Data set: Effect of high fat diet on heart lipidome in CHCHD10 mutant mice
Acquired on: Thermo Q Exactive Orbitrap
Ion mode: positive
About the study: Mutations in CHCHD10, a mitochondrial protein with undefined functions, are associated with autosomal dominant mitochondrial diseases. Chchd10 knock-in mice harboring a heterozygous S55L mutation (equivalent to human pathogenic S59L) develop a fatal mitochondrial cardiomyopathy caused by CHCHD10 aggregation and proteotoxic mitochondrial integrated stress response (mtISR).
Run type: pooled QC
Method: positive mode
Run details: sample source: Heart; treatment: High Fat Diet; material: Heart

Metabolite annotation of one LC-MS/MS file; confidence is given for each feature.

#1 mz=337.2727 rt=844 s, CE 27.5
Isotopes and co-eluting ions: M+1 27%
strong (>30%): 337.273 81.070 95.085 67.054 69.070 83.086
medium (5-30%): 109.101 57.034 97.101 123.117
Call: Ion formula C21H37O3+; adduct and structure open. Confidence 1.00.
Peak assignments: 57.034: C3H5O+; 67.054: C5H7+; 69.070: C5H9+; 81.070: C6H9+; 83.086: C6H11+; 95.085: C7H11+; 97.101: C7H13+; 109.101: C8H13+; 123.117: C9H15+; 337.273: C21H37O3+ precursor

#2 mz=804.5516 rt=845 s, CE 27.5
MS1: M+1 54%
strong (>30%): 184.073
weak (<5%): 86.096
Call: [M+H]+ of PC 38:7, C46H78NO8P. Confidence 1.00.

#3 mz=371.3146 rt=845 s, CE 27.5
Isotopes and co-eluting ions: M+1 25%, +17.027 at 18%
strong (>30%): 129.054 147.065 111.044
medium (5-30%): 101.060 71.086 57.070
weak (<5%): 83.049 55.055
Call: Level 2: Di(2-ethylhexyl) adipate | C22H42O4 | [M+H]+ | CCCCC(CC)COC(=O)CCCCC(=O)OCC(CC)CCCC. Belongs to Lipids and lipid-like molecules > Fatty Acyls.
Peak assignments: 55.055: C4H7+; 57.070: C4H9+; 71.086: C5H11+; 101.060: C5H9O2+; 111.044: C6H7O2+; 129.054: C6H9O3+; 147.065: C6H11O4+

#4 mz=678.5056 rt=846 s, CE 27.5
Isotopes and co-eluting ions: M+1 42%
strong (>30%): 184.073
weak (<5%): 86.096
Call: Ion C36H73NO8P+, likely [M+H]+ of C36H72NO8P; structure open. Confidence 1.00.

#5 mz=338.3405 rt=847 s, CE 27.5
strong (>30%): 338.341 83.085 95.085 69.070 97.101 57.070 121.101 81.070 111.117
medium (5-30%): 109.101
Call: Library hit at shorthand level: FA 22:1 amide | C22H43NO | [M+H]+. The chain is known only by its carbons and double bonds.
Peak assignments: 57.070: C4H9+; 69.070: C5H9+; 81.070: C6H9+; 83.085: C6H11+; 95.085: C7H11+; 97.101: C7H13+; 109.101: C8H13+; 111.117: C8H15+; 121.101: C9H13+; 338.341: C22H44NO+ precursor

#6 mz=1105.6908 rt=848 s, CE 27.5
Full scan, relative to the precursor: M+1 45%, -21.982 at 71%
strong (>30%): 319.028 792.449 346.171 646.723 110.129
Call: Unassigned.

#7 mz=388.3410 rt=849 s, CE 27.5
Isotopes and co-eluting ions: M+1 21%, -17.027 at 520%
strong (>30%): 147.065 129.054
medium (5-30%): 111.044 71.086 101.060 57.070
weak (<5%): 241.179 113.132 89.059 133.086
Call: Ion formula C22H46NO4+; adduct and structure open. Class: Fatty Acyls. Confidence 1.00.
Peak assignments: 57.070: C4H9+; 71.086: C5H11+; 101.060: C5H9O2+; 111.044: C6H7O2+; 129.054: C6H9O3+; 147.065: C6H11O4+

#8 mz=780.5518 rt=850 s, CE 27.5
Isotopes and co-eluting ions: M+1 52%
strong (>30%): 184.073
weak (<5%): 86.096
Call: Ion C44H79NO8P+, likely [M+H]+ of C44H78NO8P; structure open. Class: Glycerophospholipids. Confidence 1.00.

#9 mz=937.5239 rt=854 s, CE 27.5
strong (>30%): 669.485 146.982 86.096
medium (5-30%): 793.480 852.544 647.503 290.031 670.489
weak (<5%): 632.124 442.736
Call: Not annotated.

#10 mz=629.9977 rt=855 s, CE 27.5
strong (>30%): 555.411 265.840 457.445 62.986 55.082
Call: Not annotated.

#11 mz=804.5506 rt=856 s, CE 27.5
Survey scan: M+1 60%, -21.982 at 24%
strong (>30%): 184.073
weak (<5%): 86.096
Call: Ion C46H79NO8P+, likely [M+H]+ of C46H78NO8P; structure open. Class: Glycerophospholipids. Confidence 0.98.
Peak assignments: 86.096: C5H12N+

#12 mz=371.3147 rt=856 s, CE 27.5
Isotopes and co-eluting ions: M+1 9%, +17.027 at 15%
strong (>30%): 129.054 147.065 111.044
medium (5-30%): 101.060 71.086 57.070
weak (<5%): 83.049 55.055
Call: C22H42O4, seen as [M+H]+. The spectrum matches Di(2-ethylhexyl) adipate, C(=O)(CCCCC(=O)OCC(CC)CCCC)OCC(CC)CCCC (MSI level 2). Class: Lipids and lipid-like molecules > Fatty Acyls.
Peak assignments: 55.055: C4H7+; 57.070: C4H9+; 71.086: C5H11+; 101.060: C5H9O2+; 111.044: C6H7O2+; 129.054: C6H9O3+; 147.065: C6H11O4+

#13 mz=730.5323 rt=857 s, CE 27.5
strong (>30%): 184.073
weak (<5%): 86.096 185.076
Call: Ion formula C40H77NO8P+; adduct and structure open. Class: Glycerophospholipids. Confidence 1.00.

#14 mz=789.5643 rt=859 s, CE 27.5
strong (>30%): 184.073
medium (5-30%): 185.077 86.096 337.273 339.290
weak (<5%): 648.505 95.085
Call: No annotation.

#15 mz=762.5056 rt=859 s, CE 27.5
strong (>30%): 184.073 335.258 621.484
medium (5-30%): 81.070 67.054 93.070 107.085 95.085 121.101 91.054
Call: Ion formula C43H73NO8P+; adduct and structure open. Class: Glycerophospholipids. Confidence 0.99.
Peak assignments: 67.054: C5H7+; 81.070: C6H9+; 91.054: C7H7+; 93.070: C7H9+; 95.085: C7H11+; 107.085: C8H11+; 121.101: C9H13+; 335.258: C21H35O3+

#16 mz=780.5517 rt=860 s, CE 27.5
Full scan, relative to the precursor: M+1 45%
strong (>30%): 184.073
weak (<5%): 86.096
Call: Ion C44H79NO8P+, likely [M+H]+ of C44H78NO8P; structure open. Class: Glycerophospholipids. Confidence 1.00.

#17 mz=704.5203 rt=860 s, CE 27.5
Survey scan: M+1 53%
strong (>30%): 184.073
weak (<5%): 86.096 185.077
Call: Fragments are those of a phosphatidylcholine. Mass fits PC 30:1, C38H74NO8P, as [M+H]+.

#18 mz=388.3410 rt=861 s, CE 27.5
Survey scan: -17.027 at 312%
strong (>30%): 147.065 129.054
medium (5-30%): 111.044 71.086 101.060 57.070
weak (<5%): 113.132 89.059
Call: Ion formula C22H46NO4+; adduct and structure open. Class: Fatty Acyls. Confidence 1.00.
Peak assignments: 57.070: C4H9+; 71.086: C5H11+; 101.060: C5H9O2+; 111.044: C6H7O2+; 129.054: C6H9O3+; 147.065: C6H11O4+

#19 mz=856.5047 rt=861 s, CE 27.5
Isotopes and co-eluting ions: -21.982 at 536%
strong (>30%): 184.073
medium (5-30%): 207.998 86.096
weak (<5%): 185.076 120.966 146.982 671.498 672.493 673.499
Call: No annotation.

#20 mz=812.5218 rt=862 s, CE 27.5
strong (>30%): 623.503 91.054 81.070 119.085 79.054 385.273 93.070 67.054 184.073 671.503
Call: Ion formula C47H75NO8P+; adduct and structure open. Class: Glycerophospholipids. Confidence 1.00.
Peak assignments: 67.054: C5H7+; 79.054: C6H7+; 81.070: C6H9+; 91.054: C7H7+; 93.070: C7H9+; 119.085: C9H11+; 385.273: C25H37O3+; 671.503: C45H67O4+
